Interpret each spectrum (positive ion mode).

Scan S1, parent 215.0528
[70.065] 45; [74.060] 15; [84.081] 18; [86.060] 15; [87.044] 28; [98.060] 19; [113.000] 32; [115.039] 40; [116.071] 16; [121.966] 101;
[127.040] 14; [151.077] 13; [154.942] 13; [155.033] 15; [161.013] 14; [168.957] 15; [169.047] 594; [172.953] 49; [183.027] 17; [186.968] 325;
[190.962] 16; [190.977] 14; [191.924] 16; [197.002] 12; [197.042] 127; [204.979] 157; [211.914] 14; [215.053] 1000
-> C7H12NaO6+; most likely C7H12O6 as [M+Na]+. No structure assigned. Elutes at 5.4 min.
Peak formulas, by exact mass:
87.044 C4H7O2+
115.039 C5H7O3+
169.047 C6H10NaO4+ loss of CH2O2
197.042 C7H10NaO5+ loss of H2O
215.053 precursor

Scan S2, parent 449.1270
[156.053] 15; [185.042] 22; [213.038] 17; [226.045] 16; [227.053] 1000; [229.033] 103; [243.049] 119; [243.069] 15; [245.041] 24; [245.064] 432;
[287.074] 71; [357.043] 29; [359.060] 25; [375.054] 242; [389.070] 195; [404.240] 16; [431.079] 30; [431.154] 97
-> C16H26NaO13+; most likely C16H26O13 as [M+Na]+. No structure assigned. Elutes at 3.8 min.
Structure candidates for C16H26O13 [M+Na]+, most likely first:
CC(=O)OCC1OC(OC2(CO)OC(CO)C(O)C2OC(C)=O)C(O)C(O)C1O, p=15%
CC(=O)OCC1OC(OC2(CO)OC(CO)C(OC(C)=O)C2O)C(O)C(O)C1O, p=10%
6',6''-diacetyl-beta-sophorose, CC(=O)OCC1OC(OC2C(O)OC(COC(C)=O)C(O)C2O)C(O)C(O)C1O, p=4%
CC(=O)OCC1OC(CO)(OC2OC(CO)C(O)C(OC(C)=O)C2O)C(O)C1O, p=4%
none of these, p=67%
Peak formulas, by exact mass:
227.053 C8H12NaO6+
229.033 C7H10NaO7+
243.049 C8H12NaO7+
245.064 C8H14NaO7+
287.074 C10H16NaO8+
375.054 C12H16NaO12+ loss of C4H10O
389.070 C13H18NaO12+ loss of C3H8O

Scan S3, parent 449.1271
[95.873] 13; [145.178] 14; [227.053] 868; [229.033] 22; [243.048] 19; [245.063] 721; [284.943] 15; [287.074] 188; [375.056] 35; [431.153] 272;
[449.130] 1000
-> Unknown. Elutes at 5.9 min.

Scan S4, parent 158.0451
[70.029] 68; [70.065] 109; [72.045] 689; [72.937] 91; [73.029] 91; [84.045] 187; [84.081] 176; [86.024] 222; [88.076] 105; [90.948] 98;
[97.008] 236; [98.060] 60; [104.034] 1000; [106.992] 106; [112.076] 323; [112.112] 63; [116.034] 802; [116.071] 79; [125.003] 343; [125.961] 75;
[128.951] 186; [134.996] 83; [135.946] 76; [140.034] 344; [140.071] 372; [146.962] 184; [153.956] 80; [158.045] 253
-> The ion is C6H8NO4+. Elutes at 2.9 min.
Peak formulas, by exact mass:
70.029 C3H4NO+ loss of C3H4O3
70.065 C4H8N+ loss of C2O4
72.045 C3H6NO+ loss of C3H2O3
73.029 C3H5O2+ loss of C3H3NO2
84.045 C4H6NO+ loss of C2H2O3
86.024 C3H4NO2+ loss of C3H4O2
104.034 C3H6NO3+ loss of C3H2O
116.034 C4H6NO3+ loss of C2H2O
140.034 C6H6NO3+ loss of H2O
158.045 precursor

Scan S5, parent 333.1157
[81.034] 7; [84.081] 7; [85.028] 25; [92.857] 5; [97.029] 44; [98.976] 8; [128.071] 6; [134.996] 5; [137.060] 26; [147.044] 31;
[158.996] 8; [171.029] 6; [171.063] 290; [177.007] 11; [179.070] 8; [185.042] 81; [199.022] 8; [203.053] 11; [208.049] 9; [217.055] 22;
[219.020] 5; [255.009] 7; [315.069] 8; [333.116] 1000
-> C12H22NaO9+; most likely C12H22O9 as [M+Na]+. No structure assigned. Elutes at 3.3 min.
Structure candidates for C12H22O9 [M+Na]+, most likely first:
OCC1OC(OC2C(O)CCOC2CO)C(O)C(O)C1O, p=19%
CC1OCC(OC2OC(CO)C(O)C(O)C2O)C(O)C1O, p=11%
OCC1OC(OCC2CC(O)C(O)CO2)C(O)C(O)C1O, p=5%
CC1OC(CO)C(O)C1OC1OC(CO)C(O)C(O)C1O, p=4%
none of these, p=61%
Peak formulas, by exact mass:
85.028 C4H5O2+
97.029 C5H5O2+
137.060 C8H9O2+
147.044 C9H7O2+
171.063 C6H12NaO4+
185.042 C6H10NaO5+
217.055 C5H13O9+
333.116 precursor

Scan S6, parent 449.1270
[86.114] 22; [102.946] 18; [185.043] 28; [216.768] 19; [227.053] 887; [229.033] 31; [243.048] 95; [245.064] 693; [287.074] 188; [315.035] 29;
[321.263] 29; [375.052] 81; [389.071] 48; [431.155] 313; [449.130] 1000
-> C16H26NaO13+; most likely C16H26O13 as [M+Na]+. No structure assigned. Elutes at 5.7 min.
Structure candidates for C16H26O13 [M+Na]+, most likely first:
CC(=O)OCC1OC(OC2(CO)OC(CO)C(O)C2OC(C)=O)C(O)C(O)C1O, p=15%
CC(=O)OCC1OC(OC2(CO)OC(CO)C(OC(C)=O)C2O)C(O)C(O)C1O, p=10%
6',6''-diacetyl-beta-sophorose, CC(=O)OCC1OC(OC2C(O)OC(COC(C)=O)C(O)C2O)C(O)C(O)C1O, p=4%
CC(=O)OCC1OC(CO)(OC2OC(CO)C(O)C(OC(C)=O)C2O)C(O)C1O, p=4%
none of these, p=67%
Peak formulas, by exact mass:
227.053 C8H12NaO6+
243.048 C8H12NaO7+
245.064 C8H14NaO7+
287.074 C10H16NaO8+
375.052 C12H16NaO12+ loss of C4H10O
389.071 C13H18NaO12+ loss of C3H8O
449.130 precursor

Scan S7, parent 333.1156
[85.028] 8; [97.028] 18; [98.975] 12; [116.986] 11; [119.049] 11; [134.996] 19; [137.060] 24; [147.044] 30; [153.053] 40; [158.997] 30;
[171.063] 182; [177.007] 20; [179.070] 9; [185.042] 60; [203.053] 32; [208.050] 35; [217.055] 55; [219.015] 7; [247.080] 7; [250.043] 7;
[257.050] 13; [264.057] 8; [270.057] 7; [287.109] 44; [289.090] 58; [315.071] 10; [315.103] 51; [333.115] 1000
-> C12H22NaO9+; most likely C12H22O9 as [M+Na]+. No structure assigned. Elutes at 3.9 min.
Peak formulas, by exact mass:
85.028 C4H5O2+
97.028 C5H5O2+
119.049 C8H7O+
137.060 C8H9O2+
147.044 C9H7O2+
153.053 C6H10NaO3+
171.063 C6H12NaO4+
179.070 C10H11O3+
185.042 C6H10NaO5+
203.053 C6H12NaO6+
217.055 C5H13O9+
287.109 C11H20NaO7+ loss of CH2O2
289.090 C10H18NaO8+ loss of C2H4O
333.115 precursor

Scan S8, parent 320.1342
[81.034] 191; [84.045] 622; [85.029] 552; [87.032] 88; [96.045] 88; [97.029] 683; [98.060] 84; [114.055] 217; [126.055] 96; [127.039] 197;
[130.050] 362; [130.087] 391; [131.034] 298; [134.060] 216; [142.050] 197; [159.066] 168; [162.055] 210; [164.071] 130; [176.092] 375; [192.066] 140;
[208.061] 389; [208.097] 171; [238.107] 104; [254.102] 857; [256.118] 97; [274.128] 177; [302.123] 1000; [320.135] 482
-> The ion is C13H22NO8+. Elutes at 2.4 min.
Peak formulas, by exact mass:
81.034 C5H5O+
84.045 C4H6NO+
85.029 C4H5O2+
96.045 C5H6NO+
97.029 C5H5O2+
98.060 C5H8NO+
114.055 C5H8NO2+
126.055 C6H8NO2+
127.039 C6H7O3+
130.050 C5H8NO3+
130.087 C6H12NO2+
131.034 C5H7O4+
134.060 C8H8NO+
142.050 C6H8NO3+
159.066 C7H11O4+
162.055 C9H8NO2+
164.071 C9H10NO2+
176.092 C7H14NO4+
192.066 C10H10NO3+
208.061 C10H10NO4+
208.097 C11H14NO3+
238.107 C12H16NO4+ loss of CH6O4
254.102 C12H16NO5+ loss of CH6O3
256.118 C12H18NO5+ loss of CH2O2 + H2O
274.128 C12H20NO6+ loss of CH2O2
302.123 C13H20NO7+ loss of H2O
320.135 precursor

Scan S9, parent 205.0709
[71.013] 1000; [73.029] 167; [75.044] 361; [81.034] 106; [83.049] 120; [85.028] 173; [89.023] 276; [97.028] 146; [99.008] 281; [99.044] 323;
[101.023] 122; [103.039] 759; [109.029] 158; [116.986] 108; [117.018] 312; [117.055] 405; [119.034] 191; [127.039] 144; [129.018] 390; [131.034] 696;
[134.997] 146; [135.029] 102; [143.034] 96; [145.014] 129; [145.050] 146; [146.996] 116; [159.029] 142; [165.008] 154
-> The ion is C8H13O6+. Elutes at 3.6 min.
Peak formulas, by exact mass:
71.013 C3H3O2+
73.029 C3H5O2+
75.044 C3H7O2+
81.034 C5H5O+
83.049 C5H7O+
85.028 C4H5O2+
89.023 C3H5O3+
97.028 C5H5O2+
99.008 C4H3O3+
99.044 C5H7O2+
101.023 C4H5O3+
103.039 C4H7O3+
109.029 C6H5O2+ loss of C2H8O4
117.018 C4H5O4+ loss of C4H8O2
117.055 C5H9O3+ loss of C3H4O3
119.034 C4H7O4+ loss of C4H6O2
127.039 C6H7O3+ loss of C2H6O3
129.018 C5H5O4+ loss of C3H8O2
131.034 C5H7O4+ loss of C3H6O2
135.029 C4H7O5+ loss of C4H6O
143.034 C6H7O4+ loss of C2H6O2
145.014 C5H5O5+ loss of C3H8O
145.050 C6H9O4+ loss of C2H4O2
159.029 C6H7O5+ loss of C2H6O

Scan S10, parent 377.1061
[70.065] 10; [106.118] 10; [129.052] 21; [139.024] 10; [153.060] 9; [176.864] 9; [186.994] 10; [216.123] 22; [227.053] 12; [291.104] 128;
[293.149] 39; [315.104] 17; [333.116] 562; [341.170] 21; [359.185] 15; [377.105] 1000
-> C13H22NaO11+; most likely C13H22O11 as [M+Na]+. No structure assigned. Elutes at 4.8 min.
Peak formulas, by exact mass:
291.104 C10H20NaO8+ loss of C3H2O3
333.116 C12H22NaO9+ loss of CO2
377.105 precursor

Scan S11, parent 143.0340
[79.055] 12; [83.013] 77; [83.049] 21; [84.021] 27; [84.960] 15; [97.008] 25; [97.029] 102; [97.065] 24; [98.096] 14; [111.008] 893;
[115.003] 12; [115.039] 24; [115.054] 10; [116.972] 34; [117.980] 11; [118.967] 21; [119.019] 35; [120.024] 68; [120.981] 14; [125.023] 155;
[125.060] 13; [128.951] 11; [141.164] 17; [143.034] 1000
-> The ion is C6H7O4+. Elutes at 3.7 min.
Peak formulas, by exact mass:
83.013 C4H3O2+ loss of C2H4O2
97.029 C5H5O2+ loss of CH2O2
111.008 C5H3O3+ loss of CH4O
125.023 C6H5O3+ loss of H2O
143.034 precursor

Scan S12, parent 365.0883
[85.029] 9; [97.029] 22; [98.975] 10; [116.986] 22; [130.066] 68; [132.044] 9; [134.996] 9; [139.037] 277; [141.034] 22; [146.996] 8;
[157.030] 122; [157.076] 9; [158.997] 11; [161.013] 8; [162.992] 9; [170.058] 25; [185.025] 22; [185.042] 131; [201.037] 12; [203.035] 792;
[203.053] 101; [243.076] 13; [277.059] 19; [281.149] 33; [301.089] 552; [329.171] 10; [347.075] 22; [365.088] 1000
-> C12H22NaO9S+; most likely C12H22O9S as [M+Na]+. No structure assigned. Class: Fatty Acyls. Elutes at 2.8 min.
Structure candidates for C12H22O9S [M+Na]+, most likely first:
C[S+]([O-])CCCC(OC1OC(CO)C(O)C(O)C1O)C(=O)O (in silico), p=11%
none of these, p=89%
Peak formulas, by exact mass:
139.037 C5H8NaO3+
157.030 C5H10NaO2S+
203.035 C6H12NaO4S+
203.053 C6H12NaO6+
301.089 C11H18NaO8+ loss of CH4OS
365.088 precursor

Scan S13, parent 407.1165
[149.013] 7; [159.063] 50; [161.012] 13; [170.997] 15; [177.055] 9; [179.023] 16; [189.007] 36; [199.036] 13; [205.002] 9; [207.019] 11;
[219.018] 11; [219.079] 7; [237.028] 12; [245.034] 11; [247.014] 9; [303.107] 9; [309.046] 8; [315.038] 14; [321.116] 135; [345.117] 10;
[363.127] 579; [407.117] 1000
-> C14H24NaO12+; most likely C14H24O12 as [M+Na]+. No structure assigned. Elutes at 4.0 min.
Peak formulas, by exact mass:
159.063 C5H12NaO4+
321.116 C11H22NaO9+ loss of C3H2O3
363.127 C13H24NaO10+ loss of CO2
407.117 precursor

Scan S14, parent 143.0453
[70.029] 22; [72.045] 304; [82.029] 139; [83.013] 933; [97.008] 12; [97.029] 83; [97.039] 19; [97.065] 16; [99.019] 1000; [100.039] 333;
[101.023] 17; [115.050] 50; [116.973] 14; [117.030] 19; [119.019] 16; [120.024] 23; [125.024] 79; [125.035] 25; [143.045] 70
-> The ion is C5H7N2O3+. May be an in-source fragment. Elutes at 2.1 min.
Peak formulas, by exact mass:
72.045 C3H6NO+ loss of C2HNO2
82.029 C4H4NO+ loss of CH3NO2
83.013 C4H3O2+ loss of CH4N2O
99.019 C3H3N2O2+ loss of C2H4O
100.039 C4H6NO2+ loss of HNCO
115.050 C4H7N2O2+ loss of CO
143.045 precursor

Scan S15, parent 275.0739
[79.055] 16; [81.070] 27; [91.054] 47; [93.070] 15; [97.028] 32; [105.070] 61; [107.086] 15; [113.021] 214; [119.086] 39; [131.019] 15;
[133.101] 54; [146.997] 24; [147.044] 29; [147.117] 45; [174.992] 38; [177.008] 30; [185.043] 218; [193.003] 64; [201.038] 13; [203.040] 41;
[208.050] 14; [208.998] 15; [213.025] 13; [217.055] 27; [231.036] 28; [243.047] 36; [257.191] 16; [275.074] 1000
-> C9H16NaO8+; most likely C9H16O8 as [M+Na]+. No structure assigned. Elutes at 2.5 min.
Peak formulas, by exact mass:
79.055 C6H7+
81.070 C6H9+
91.054 C7H7+
93.070 C7H9+
97.028 C5H5O2+
105.070 C8H9+
113.021 C3H6NaO3+
147.044 C9H7O2+
185.043 C6H10NaO5+ loss of C3H6O3
201.038 C6H10NaO6+ loss of C3H6O2
243.047 C8H12NaO7+ loss of CH4O
275.074 precursor

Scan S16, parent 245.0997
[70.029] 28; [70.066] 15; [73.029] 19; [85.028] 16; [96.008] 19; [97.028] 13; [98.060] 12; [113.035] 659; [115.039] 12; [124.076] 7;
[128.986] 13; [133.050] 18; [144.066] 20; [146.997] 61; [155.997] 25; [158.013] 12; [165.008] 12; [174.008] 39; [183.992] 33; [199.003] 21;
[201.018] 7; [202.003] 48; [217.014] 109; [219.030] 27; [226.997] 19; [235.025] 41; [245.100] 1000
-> Unassigned. Elutes at 2.2 min.

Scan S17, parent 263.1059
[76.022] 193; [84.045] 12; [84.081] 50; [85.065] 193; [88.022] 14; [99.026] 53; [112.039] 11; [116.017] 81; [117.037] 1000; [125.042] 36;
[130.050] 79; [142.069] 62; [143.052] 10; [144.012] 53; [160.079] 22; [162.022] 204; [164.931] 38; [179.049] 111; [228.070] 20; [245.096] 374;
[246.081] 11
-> C10H19N2O4S+; most likely C10H18N2O4S as [M+H]+. No structure assigned. Elutes at 4.1 min.
Peak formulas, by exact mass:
76.022 C2H6NS+
84.081 C5H10N+
85.065 C5H9O+
99.026 C5H7S+
116.017 C4H6NOS+
117.037 C5H9OS+
130.050 C5H8NO3+
142.069 C7H12NS+
144.012 C5H6NO2S+
162.022 C5H8NO3S+
179.049 C5H11N2O3S+ loss of C5H8O
245.096 C10H17N2O3S+ loss of H2O

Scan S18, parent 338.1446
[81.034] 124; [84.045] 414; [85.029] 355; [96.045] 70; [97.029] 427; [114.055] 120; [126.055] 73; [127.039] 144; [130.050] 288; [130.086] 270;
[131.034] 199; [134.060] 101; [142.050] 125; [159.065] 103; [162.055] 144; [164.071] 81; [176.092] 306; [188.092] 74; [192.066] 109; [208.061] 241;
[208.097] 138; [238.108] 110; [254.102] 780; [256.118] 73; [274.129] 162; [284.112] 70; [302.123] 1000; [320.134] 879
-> C13H24NO9+; most likely C13H23NO9 as [M+H]+. No structure assigned. Class: Carboxylic acids and derivatives. Elutes at 2.2 min.
Structure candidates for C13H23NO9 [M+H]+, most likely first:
CCOC(=O)CCC(NCC(=O)C(O)C(O)C(O)CO)C(=O)O (in silico), p=15%
none of these, p=85%
Peak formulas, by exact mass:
81.034 C5H5O+
84.045 C4H6NO+
85.029 C4H5O2+
96.045 C5H6NO+
97.029 C5H5O2+
114.055 C5H8NO2+
126.055 C6H8NO2+
127.039 C6H7O3+
130.050 C5H8NO3+
130.086 C6H12NO2+
131.034 C5H7O4+
134.060 C8H8NO+
142.050 C6H8NO3+
159.065 C7H11O4+
162.055 C9H8NO2+
164.071 C9H10NO2+
176.092 C7H14NO4+
188.092 C8H14NO4+
192.066 C10H10NO3+
208.061 C10H10NO4+
208.097 C11H14NO3+
238.108 C12H16NO4+
254.102 C12H16NO5+ loss of CH8O4
256.118 C12H18NO5+ loss of CH6O4
274.129 C12H20NO6+ loss of CH2O2 + H2O
302.123 C13H20NO7+ loss of 2 H2O
320.134 C13H22NO8+ loss of H2O

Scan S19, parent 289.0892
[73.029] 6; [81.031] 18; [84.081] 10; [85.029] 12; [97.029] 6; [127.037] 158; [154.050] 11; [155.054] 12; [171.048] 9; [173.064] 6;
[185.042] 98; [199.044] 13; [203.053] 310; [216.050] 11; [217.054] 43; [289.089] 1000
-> C10H18NaO8+; most likely C10H18O8 as [M+Na]+. No structure assigned. Class: Organooxygen compounds. Elutes at 3.8 min.
Structure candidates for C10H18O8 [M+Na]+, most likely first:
CC(C)(OC1OC(CO)C(O)C(O)C1O)C(=O)O, p=46%
CC(C)(O)C(=O)OC1OC(CO)C(O)C(O)C1O (in silico), p=4%
none of these, p=50%
Peak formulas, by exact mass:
81.031 C3H6NaO+
127.037 C4H8NaO3+
185.042 C6H10NaO5+
203.053 C6H12NaO6+ loss of C4H6O2
289.089 precursor

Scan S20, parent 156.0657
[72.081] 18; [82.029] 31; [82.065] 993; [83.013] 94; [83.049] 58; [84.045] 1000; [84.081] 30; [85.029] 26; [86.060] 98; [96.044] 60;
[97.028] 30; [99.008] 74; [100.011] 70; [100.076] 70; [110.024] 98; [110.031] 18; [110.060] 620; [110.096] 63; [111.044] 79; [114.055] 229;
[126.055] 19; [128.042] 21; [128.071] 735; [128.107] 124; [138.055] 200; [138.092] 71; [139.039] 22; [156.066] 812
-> The ion is C7H10NO3+. Elutes at 6.1 min.
Peak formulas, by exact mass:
82.065 C5H8N+ loss of C2H2O3
83.013 C4H3O2+ loss of C3H7NO
83.049 C5H7O+ loss of C2H3NO2
84.045 C4H6NO+ loss of C3H4O2
86.060 C4H8NO+ loss of C3H2O2
96.044 C5H6NO+ loss of C2H4O2
99.008 C4H3O3+ loss of C3H7N
100.076 C5H10NO+ loss of C2O2
110.024 C5H4NO2+ loss of C2H6O
110.060 C6H8NO+ loss of CH2O2
111.044 C6H7O2+ loss of CH3NO
114.055 C5H8NO2+ loss of C2H2O
128.071 C6H10NO2+ loss of CO
138.055 C7H8NO2+ loss of H2O
156.066 precursor

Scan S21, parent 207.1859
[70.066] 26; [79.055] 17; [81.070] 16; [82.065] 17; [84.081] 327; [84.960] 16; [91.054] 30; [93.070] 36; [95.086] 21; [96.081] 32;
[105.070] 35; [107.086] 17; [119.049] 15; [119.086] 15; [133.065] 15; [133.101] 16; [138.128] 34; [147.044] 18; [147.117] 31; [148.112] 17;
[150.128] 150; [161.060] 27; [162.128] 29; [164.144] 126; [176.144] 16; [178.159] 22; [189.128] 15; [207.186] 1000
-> C13H23N2+; most likely C13H22N2 as [M+H]+. No structure assigned. Elutes at 6.6 min.
Peak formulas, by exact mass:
70.066 C4H8N+
79.055 C6H7+
81.070 C6H9+
82.065 C5H8N+
84.081 C5H10N+
91.054 C7H7+
93.070 C7H9+
95.086 C7H11+
96.081 C6H10N+
105.070 C8H9+
107.086 C8H11+
119.086 C9H11+ loss of C4H12N2
133.101 C10H13+ loss of C3H10N2
138.128 C9H16N+ loss of C4H7N
147.117 C11H15+ loss of C2H8N2
148.112 C10H14N+ loss of C3H9N
150.128 C10H16N+ loss of C3H7N
162.128 C11H16N+ loss of C2H7N
164.144 C11H18N+ loss of C2H5N
176.144 C12H18N+ loss of CH5N
178.159 C12H20N+ loss of CH3N
207.186 precursor

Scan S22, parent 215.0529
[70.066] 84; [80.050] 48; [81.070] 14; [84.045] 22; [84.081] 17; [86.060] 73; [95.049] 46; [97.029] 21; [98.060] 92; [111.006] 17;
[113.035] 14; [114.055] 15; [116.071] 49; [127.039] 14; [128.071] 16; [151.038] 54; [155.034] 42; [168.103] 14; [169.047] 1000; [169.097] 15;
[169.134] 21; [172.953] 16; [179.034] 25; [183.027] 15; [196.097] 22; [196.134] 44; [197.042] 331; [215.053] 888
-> C7H12NaO6+; most likely C7H12O6 as [M+Na]+. No structure assigned. Elutes at 5.0 min.
Peak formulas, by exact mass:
95.049 C6H7O+
155.034 C7H7O4+ loss of H5NaO2
169.047 C6H10NaO4+ loss of CH2O2
197.042 C7H10NaO5+ loss of H2O
215.053 precursor

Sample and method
Source given for the study: Solanum lycopersicum
Instrument: Q Exactive
Preparation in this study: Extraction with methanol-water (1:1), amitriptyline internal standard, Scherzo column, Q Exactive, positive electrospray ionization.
Extract: methanol-water (1:1)
Method: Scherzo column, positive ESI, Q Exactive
Material: soil
Title: Tomato Endophyte Positive Mode
MassIVE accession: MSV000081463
